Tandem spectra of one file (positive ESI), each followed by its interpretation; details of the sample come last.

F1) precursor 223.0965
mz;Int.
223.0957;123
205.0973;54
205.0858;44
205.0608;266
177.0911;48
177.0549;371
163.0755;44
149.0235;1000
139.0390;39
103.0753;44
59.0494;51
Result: Composition C12H15O4+; not identified further. Elutes at 9.4 min.
Peaks:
- 223.0957: precursor
- 205.0858: C12H13O3+
- 177.0911: C11H13O2+
- 177.0549: C10H9O3+
- 163.0755: C10H11O2+
- 149.0235: C8H5O3+
- 103.0753: C5H11O2+
- 59.0494: C3H7O+

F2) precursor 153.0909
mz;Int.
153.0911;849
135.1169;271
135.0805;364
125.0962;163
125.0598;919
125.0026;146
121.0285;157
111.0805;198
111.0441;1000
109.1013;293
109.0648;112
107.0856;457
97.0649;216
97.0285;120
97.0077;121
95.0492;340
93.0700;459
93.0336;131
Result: Composition C9H13O2+; not identified further. Elutes at 9.4 min.
Peaks:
- 153.0911: precursor
- 135.0805: C9H11O+
- 125.0962: C8H13O+
- 125.0598: C7H9O2+
- 111.0805: C7H11O+
- 111.0441: C6H7O2+
- 109.1013: C8H13+
- 109.0648: C7H9O+
- 107.0856: C8H11+
- 97.0649: C6H9O+
- 97.0285: C5H5O2+
- 95.0492: C6H7O+
- 93.0700: C7H9+
- 93.0336: C6H5O+

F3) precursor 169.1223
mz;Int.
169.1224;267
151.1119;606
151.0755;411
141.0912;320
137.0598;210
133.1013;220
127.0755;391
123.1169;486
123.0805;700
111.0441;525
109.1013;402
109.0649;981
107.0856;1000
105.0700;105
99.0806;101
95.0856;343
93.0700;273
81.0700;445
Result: Composition C10H17O2+; not identified further. Elutes at 9.4 min.
Peaks:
- 169.1224: precursor
- 151.1119: C10H15O+
- 141.0912: C8H13O2+
- 133.1013: C10H13+
- 127.0755: C7H11O2+
- 123.1169: C9H15+
- 123.0805: C8H11O+
- 111.0441: C6H7O2+
- 109.1013: C8H13+
- 109.0649: C7H9O+
- 107.0856: C8H11+
- 105.0700: C8H9+
- 99.0806: C6H11O+
- 95.0856: C7H11+
- 93.0700: C7H9+
- 81.0700: C6H9+

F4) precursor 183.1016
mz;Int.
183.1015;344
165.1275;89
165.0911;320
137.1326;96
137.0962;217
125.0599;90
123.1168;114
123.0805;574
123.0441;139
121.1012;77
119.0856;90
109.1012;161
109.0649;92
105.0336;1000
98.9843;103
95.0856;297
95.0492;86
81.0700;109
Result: Likely formula C10H14O3 ([M+H]+, ion C10H15O3+). Elutes at 9.5 min.
Peaks:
- 183.1015: precursor
- 165.0911: C10H13O2+
- 137.0962: C9H13O+
- 125.0599: C7H9O2+
- 123.0805: C8H11O+
- 123.0441: C7H7O2+
- 121.1012: C9H13+
- 119.0856: C9H11+
- 109.1012: C8H13+
- 109.0649: C7H9O+
- 105.0336: C7H5O+
- 95.0856: C7H11+
- 95.0492: C6H7O+
- 81.0700: C6H9+

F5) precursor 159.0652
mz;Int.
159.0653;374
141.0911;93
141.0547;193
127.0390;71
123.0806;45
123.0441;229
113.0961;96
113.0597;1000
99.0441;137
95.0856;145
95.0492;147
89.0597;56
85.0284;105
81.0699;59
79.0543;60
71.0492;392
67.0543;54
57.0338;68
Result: Likely formula C7H10O4 ([M+H]+, ion C7H11O4+). Elutes at 9.5 min.
Peaks:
- 159.0653: precursor
- 141.0547: C7H9O3+
- 127.0390: C6H7O3+
- 123.0441: C7H7O2+
- 113.0597: C6H9O2+
- 99.0441: C5H7O2+
- 95.0492: C6H7O+
- 89.0597: C4H9O2+
- 85.0284: C4H5O2+
- 81.0699: C6H9+
- 79.0543: C6H7+
- 71.0492: C4H7O+
- 67.0543: C5H7+
- 57.0338: C3H5O+

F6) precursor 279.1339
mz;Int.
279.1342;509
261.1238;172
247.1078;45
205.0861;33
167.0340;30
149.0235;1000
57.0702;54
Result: Composition C14H19N2O4+; not identified further. Elutes at 9.5 min.
Peaks:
- 279.1342: precursor
- 261.1238: C14H17N2O3+
- 247.1078: C13H15N2O3+
- 149.0235: C8H5O3+
- 57.0702: C4H9+

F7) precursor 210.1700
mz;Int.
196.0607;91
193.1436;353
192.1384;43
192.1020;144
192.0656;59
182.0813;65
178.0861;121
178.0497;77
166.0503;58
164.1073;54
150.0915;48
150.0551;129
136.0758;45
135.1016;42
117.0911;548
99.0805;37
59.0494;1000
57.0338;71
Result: Likely formula C9H20O4 ([M+NH4]+, ion C9H24NO4+). Likely class: Organooxygen compounds. Elutes at 9.5 min.
Peaks:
- 193.1436: C9H21O4+
- 135.1016: C6H15O3+
- 117.0911: C6H13O2+
- 59.0494: C3H7O+
- 57.0338: C3H5O+

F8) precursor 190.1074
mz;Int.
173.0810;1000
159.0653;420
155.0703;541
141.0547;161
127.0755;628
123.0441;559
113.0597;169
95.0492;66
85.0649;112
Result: Likely formula C8H12O4 ([M+NH4]+, ion C8H16NO4+). Elutes at 9.6 min.
Candidates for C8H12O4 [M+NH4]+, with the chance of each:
- methyl 5,5-dimethyl-2-oxooxolane-3-carboxylate, COC(=O)C1CC(C)(C)OC1=O: 0.13
- methyl (2R,3R)-2,3-dimethyl-5-oxooxolane-2-carboxylate, COC(=O)C1(C)OC(=O)CC1C: 0.03
- not listed: 0.84
Peaks:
- 173.0810: C8H13O4+
- 159.0653: C7H11O4+
- 155.0703: C8H11O3+
- 141.0547: C7H9O3+
- 127.0755: C7H11O2+
- 123.0441: C7H7O2+
- 113.0597: C6H9O2+
- 95.0492: C6H7O+
- 85.0649: C5H9O+

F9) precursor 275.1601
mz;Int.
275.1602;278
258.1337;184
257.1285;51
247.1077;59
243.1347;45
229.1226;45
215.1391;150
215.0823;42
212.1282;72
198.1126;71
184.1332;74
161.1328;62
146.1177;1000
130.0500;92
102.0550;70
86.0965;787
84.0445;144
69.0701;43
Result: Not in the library, but it fragments like gamma-Glutamylleucine (CC(C)CC(N=C(O)CCC(N)C(=O)O)C(=O)O) offset by +14.0157 = +CH2. Likely C12H22N2O5, observed as [M+H]+. The scaffold is a hypothesis. Elutes at 9.6 min.
Peaks:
- 275.1602: precursor
- 258.1337: C12H20NO5+
- 243.1347: C11H19N2O4+
- 212.1282: C11H18NO3+
- 198.1126: C10H16NO3+
- 184.1332: C10H18NO2+
- 146.1177: C7H16NO2+
- 130.0500: C5H8NO3+
- 102.0550: C4H8NO2+
- 86.0965: C5H12N+
- 84.0445: C4H6NO+

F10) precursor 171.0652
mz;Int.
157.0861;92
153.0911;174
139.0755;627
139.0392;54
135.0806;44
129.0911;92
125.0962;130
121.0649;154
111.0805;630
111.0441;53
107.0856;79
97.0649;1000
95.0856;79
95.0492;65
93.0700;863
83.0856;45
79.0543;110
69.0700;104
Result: Composition C8H11O4+; not identified further. Elutes at 9.6 min.
Peaks:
- 139.0392: C7H7O3+
- 111.0441: C6H7O2+
- 97.0649: C6H9O+
- 95.0492: C6H7O+
- 93.0700: C7H9+
- 83.0856: C6H11+
- 79.0543: C6H7+
- 69.0700: C5H9+

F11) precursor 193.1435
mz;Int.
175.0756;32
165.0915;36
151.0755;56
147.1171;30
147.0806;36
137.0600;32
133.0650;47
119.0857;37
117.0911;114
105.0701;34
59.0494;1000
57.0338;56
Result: Likely formula C9H20O4 ([M+H]+, ion C9H21O4+). Likely class: Organooxygen compounds. Elutes at 9.6 min.
Candidates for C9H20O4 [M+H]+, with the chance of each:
- 2-[2-(2-hydroxypropoxy)propoxy]propan-1-ol, CC(O)COC(C)COC(C)CO: 0.17
- 3-[3-(3-hydroxypropoxy)propoxy]propan-1-ol, OCCCOCCCOCCCO: 0.07
- not listed: 0.76
Peaks:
- 117.0911: C6H13O2+
- 59.0494: C3H7O+
- 57.0338: C3H5O+

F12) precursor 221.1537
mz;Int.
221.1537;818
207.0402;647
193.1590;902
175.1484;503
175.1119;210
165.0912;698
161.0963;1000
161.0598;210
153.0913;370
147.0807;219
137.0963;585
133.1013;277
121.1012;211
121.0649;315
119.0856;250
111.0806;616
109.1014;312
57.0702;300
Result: Composition C14H21O2+; not identified further. Elutes at 9.6 min.
Peaks:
- 221.1537: precursor
- 193.1590: C13H21O+
- 175.1484: C13H19+
- 175.1119: C12H15O+
- 165.0912: C10H13O2+
- 161.0963: C11H13O+
- 153.0913: C9H13O2+
- 147.0807: C10H11O+
- 137.0963: C9H13O+
- 133.1013: C10H13+
- 121.1012: C9H13+
- 121.0649: C8H9O+
- 119.0856: C9H11+
- 111.0806: C7H11O+
- 109.1014: C8H13+
- 57.0702: C4H9+

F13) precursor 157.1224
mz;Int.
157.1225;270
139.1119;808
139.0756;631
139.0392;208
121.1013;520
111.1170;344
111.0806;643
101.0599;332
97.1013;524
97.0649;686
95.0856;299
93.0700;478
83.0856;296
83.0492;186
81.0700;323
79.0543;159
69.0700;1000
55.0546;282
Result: Likely formula C9H16O2 ([M+H]+, ion C9H17O2+). Elutes at 9.7 min.
Peaks:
- 157.1225: precursor
- 139.1119: C9H15O+
- 121.1013: C9H13+
- 111.1170: C8H15+
- 111.0806: C7H11O+
- 101.0599: C5H9O2+
- 97.1013: C7H13+
- 97.0649: C6H9O+
- 95.0856: C7H11+
- 93.0700: C7H9+
- 83.0856: C6H11+
- 83.0492: C5H7O+
- 81.0700: C6H9+
- 79.0543: C6H7+
- 69.0700: C5H9+
- 55.0546: C4H7+

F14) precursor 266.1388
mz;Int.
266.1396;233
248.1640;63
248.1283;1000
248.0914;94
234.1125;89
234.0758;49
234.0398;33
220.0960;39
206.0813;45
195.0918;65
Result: Composition C14H20NO4+; not identified further. Elutes at 9.7 min.
Peaks:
- 266.1396: precursor
- 248.1283: C14H18NO3+
- 234.1125: C13H16NO3+
- 206.0813: C11H12NO3+

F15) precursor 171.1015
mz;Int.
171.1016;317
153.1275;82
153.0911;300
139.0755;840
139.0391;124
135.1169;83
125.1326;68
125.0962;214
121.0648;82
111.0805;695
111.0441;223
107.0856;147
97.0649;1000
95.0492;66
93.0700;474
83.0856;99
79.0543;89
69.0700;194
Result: Likely formula C9H14O3 ([M+H]+, ion C9H15O3+). Elutes at 9.8 min.
Peaks:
- 171.1016: precursor
- 153.0911: C9H13O2+
- 139.0755: C8H11O2+
- 125.0962: C8H13O+
- 121.0648: C8H9O+
- 111.0805: C7H11O+
- 111.0441: C6H7O2+
- 107.0856: C8H11+
- 97.0649: C6H9O+
- 95.0492: C6H7O+
- 93.0700: C7H9+
- 83.0856: C6H11+
- 79.0543: C6H7+
- 69.0700: C5H9+

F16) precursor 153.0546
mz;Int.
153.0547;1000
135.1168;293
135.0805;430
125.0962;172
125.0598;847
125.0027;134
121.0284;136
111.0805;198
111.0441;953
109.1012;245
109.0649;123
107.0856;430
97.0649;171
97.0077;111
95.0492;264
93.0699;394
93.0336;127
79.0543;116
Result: Composition C8H9O3+; not identified further. Elutes at 9.8 min.
Peaks:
- 153.0547: precursor
- 125.0598: C7H9O2+
- 121.0284: C7H5O2+
- 111.0441: C6H7O2+
- 109.0649: C7H9O+
- 97.0649: C6H9O+
- 95.0492: C6H7O+
- 93.0336: C6H5O+
- 79.0543: C6H7+

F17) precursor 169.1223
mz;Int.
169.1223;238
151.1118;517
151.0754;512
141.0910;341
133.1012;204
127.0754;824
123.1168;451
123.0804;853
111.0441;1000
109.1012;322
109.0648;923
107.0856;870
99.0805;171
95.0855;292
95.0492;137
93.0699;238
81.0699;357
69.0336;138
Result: Composition C10H17O2+; not identified further. Elutes at 9.8 min.
Peaks:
- 169.1223: precursor
- 151.1118: C10H15O+
- 141.0910: C8H13O2+
- 133.1012: C10H13+
- 127.0754: C7H11O2+
- 123.1168: C9H15+
- 123.0804: C8H11O+
- 111.0441: C6H7O2+
- 109.1012: C8H13+
- 109.0648: C7H9O+
- 107.0856: C8H11+
- 99.0805: C6H11O+
- 95.0855: C7H11+
- 95.0492: C6H7O+
- 93.0699: C7H9+
- 81.0699: C6H9+
- 69.0336: C4H5O+

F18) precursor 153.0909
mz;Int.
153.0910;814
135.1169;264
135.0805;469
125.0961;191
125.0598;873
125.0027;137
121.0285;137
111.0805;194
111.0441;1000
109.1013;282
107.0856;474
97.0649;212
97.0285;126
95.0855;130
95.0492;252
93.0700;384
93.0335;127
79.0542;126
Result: Composition C9H13O2+; not identified further. May be an in-source fragment of F15. Elutes at 9.8 min.
Peaks:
- 153.0910: precursor
- 135.0805: C9H11O+
- 125.0961: C8H13O+
- 125.0598: C7H9O2+
- 111.0805: C7H11O+
- 111.0441: C6H7O2+
- 109.1013: C8H13+
- 107.0856: C8H11+
- 97.0649: C6H9O+
- 97.0285: C5H5O2+
- 95.0855: C7H11+
- 95.0492: C6H7O+
- 93.0700: C7H9+
- 93.0335: C6H5O+
- 79.0542: C6H7+

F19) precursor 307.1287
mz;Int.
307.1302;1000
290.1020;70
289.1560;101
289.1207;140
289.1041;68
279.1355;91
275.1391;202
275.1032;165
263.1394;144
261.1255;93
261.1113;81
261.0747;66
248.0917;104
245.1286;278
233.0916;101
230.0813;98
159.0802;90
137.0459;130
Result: Composition C15H19N2O5+; not identified further. Elutes at 9.8 min.
Peaks:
- 307.1302: precursor
- 290.1020: C15H16NO5+
- 275.1032: C14H15N2O4+
- 263.1394: C14H19N2O3+
- 248.0917: C13H14NO4+
- 245.1286: C14H17N2O2+
- 233.0916: C12H13N2O3+
- 230.0813: C13H12NO3+
- 159.0802: C11H11O+

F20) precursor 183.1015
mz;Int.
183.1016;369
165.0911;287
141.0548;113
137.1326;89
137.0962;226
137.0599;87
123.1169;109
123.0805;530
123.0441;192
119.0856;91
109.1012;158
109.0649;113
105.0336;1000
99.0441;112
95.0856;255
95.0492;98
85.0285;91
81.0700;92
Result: Likely formula C10H14O3 ([M+H]+, ion C10H15O3+). Elutes at 9.8 min.
Peaks:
- 183.1016: precursor
- 165.0911: C10H13O2+
- 141.0548: C7H9O3+
- 137.0962: C9H13O+
- 137.0599: C8H9O2+
- 123.0805: C8H11O+
- 123.0441: C7H7O2+
- 119.0856: C9H11+
- 109.1012: C8H13+
- 109.0649: C7H9O+
- 105.0336: C7H5O+
- 99.0441: C5H7O2+
- 95.0856: C7H11+
- 95.0492: C6H7O+
- 85.0285: C4H5O2+
- 81.0700: C6H9+

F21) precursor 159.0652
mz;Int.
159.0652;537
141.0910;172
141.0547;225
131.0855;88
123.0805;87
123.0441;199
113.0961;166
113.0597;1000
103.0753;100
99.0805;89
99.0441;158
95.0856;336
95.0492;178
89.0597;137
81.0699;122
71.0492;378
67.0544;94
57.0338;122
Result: Likely formula C7H10O4 ([M+H]+, ion C7H11O4+). Elutes at 9.8 min.
Peaks:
- 159.0652: precursor
- 141.0547: C7H9O3+
- 123.0441: C7H7O2+
- 113.0597: C6H9O2+
- 103.0753: C5H11O2+
- 99.0441: C5H7O2+
- 95.0492: C6H7O+
- 89.0597: C4H9O2+
- 81.0699: C6H9+
- 71.0492: C4H7O+
- 67.0544: C5H7+
- 57.0338: C3H5O+

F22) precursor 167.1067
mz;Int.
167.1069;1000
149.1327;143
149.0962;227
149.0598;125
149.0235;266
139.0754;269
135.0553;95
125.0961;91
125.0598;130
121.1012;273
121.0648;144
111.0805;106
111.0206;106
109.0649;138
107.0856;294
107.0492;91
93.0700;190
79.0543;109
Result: Composition C10H15O2+; not identified further. Elutes at 9.8 min.
Peaks:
- 167.1069: precursor
- 149.0962: C10H13O+
- 139.0754: C8H11O2+
- 125.0961: C8H13O+
- 125.0598: C7H9O2+
- 121.1012: C9H13+
- 121.0648: C8H9O+
- 111.0805: C7H11O+
- 109.0649: C7H9O+
- 107.0856: C8H11+
- 107.0492: C7H7O+
- 93.0700: C7H9+
- 79.0543: C6H7+

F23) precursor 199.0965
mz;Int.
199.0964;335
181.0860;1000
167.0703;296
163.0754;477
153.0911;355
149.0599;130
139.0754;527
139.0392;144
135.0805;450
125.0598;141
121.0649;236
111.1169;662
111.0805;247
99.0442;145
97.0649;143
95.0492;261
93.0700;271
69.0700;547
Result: Likely formula C10H14O4 ([M+H]+, ion C10H15O4+). Elutes at 9.9 min.
Peaks:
- 199.0964: precursor
- 181.0860: C10H13O3+
- 167.0703: C9H11O3+
- 163.0754: C10H11O2+
- 153.0911: C9H13O2+
- 149.0599: C9H9O2+
- 139.0754: C8H11O2+
- 139.0392: C7H7O3+
- 135.0805: C9H11O+
- 125.0598: C7H9O2+
- 121.0649: C8H9O+
- 111.1169: C8H15+
- 111.0805: C7H11O+
- 99.0442: C5H7O2+
- 97.0649: C6H9O+
- 95.0492: C6H7O+
- 93.0700: C7H9+
- 69.0700: C5H9+

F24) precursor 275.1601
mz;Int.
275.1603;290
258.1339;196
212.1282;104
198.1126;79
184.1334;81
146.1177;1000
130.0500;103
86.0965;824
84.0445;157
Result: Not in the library, but it fragments like gamma-Glutamylleucine (CC(C)CC(N=C(O)CCC(N)C(=O)O)C(=O)O) offset by +14.0157 = +CH2. Likely C12H22N2O5, observed as [M+H]+. Likely change: one more CH2 (methylated form or homolog). Elutes at 9.9 min.
Peaks:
- 275.1603: precursor
- 258.1339: C12H20NO5+
- 212.1282: C11H18NO3+
- 198.1126: C10H16NO3+
- 184.1334: C10H18NO2+
- 146.1177: C7H16NO2+
- 130.0500: C5H8NO3+
- 86.0965: C5H12N+
- 84.0445: C4H6NO+

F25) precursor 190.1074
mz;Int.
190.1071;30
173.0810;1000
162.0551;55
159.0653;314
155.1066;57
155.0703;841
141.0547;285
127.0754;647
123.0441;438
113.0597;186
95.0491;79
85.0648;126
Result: Composition C8H16NO4+; not identified further. Elutes at 9.9 min.
Peaks:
- 190.1071: precursor
- 173.0810: C8H13O4+
- 159.0653: C7H11O4+
- 155.0703: C8H11O3+
- 141.0547: C7H9O3+
- 127.0754: C7H11O2+
- 123.0441: C7H7O2+
- 113.0597: C6H9O2+
- 95.0491: C6H7O+
- 85.0648: C5H9O+

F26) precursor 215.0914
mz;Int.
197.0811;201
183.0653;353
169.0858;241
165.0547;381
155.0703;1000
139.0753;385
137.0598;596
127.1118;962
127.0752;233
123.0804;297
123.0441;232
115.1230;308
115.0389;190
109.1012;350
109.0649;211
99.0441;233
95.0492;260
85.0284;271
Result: Composition C10H15O5+; not identified further. Elutes at 9.9 min.
Peaks:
- 197.0811: C10H13O4+
- 183.0653: C9H11O4+
- 169.0858: C9H13O3+
- 165.0547: C9H9O3+
- 155.0703: C8H11O3+
- 139.0753: C8H11O2+
- 137.0598: C8H9O2+
- 127.1118: C8H15O+
- 127.0752: C7H11O2+
- 123.0804: C8H11O+
- 123.0441: C7H7O2+
- 115.0389: C5H7O3+
- 109.1012: C8H13+
- 109.0649: C7H9O+
- 99.0441: C5H7O2+
- 95.0492: C6H7O+
- 85.0284: C4H5O2+

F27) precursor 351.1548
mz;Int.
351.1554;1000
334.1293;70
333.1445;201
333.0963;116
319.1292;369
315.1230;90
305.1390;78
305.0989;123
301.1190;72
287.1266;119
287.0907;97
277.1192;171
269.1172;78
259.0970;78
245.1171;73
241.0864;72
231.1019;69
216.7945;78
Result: Best ion formula, uncertain: C17H23N2O6+. This ion alone may not settle the call. Elutes at 9.9 min.
Peaks:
- 351.1554: precursor
- 334.1293: C17H20NO6+
- 333.1445: C17H21N2O5+
- 319.1292: C16H19N2O5+
- 301.1190: C16H17N2O4+
- 287.0907: C16H15O5+
- 277.1192: C14H17N2O4+
- 259.0970: C15H15O4+
- 245.1171: C15H17O3+
- 241.0864: C15H13O3+
- 231.1019: C14H15O3+

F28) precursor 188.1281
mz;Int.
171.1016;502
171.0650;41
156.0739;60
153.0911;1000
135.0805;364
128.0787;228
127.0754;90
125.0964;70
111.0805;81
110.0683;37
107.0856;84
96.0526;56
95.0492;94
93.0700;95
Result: Likely formula C9H14O3 ([M+NH4]+, ion C9H18NO3+). Likely class: Lactones. Elutes at 10.0 min.
Candidates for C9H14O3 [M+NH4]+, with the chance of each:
- 5-(4-oxopentyl)oxolan-2-one, CC(=O)CCCC1CCC(=O)O1: 0.22
- 6-(3-oxobutyl)oxan-2-one, CC(=O)CCC1CCCC(=O)O1: 0.04
- not listed: 0.74
Peaks:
- 171.1016: C9H15O3+
- 153.0911: C9H13O2+
- 135.0805: C9H11O+
- 127.0754: C7H11O2+
- 125.0964: C8H13O+
- 111.0805: C7H11O+
- 107.0856: C8H11+
- 95.0492: C6H7O+
- 93.0700: C7H9+

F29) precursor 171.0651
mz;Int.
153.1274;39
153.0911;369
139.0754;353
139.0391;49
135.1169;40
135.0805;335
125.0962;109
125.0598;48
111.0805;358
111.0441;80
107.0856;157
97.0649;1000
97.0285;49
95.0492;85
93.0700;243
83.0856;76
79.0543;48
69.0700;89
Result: Composition C8H11O4+; not identified further. Elutes at 10.0 min.
Peaks:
- 139.0391: C7H7O3+
- 125.0598: C7H9O2+
- 111.0441: C6H7O2+
- 97.0649: C6H9O+
- 97.0285: C5H5O2+
- 95.0492: C6H7O+
- 93.0700: C7H9+
- 83.0856: C6H11+
- 79.0543: C6H7+
- 69.0700: C5H9+

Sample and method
Listed for the study as a whole: Synechococcus, environmental samples
Instrument: Q Exactive HF
Preparation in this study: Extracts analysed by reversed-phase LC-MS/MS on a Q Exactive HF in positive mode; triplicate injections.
Run details: method: positive mode LC-MS/MS, Q Exactive HF
Study: DOM Interlab-LCMS 2021 - Lab24
Tags: InterLab Study, DOM
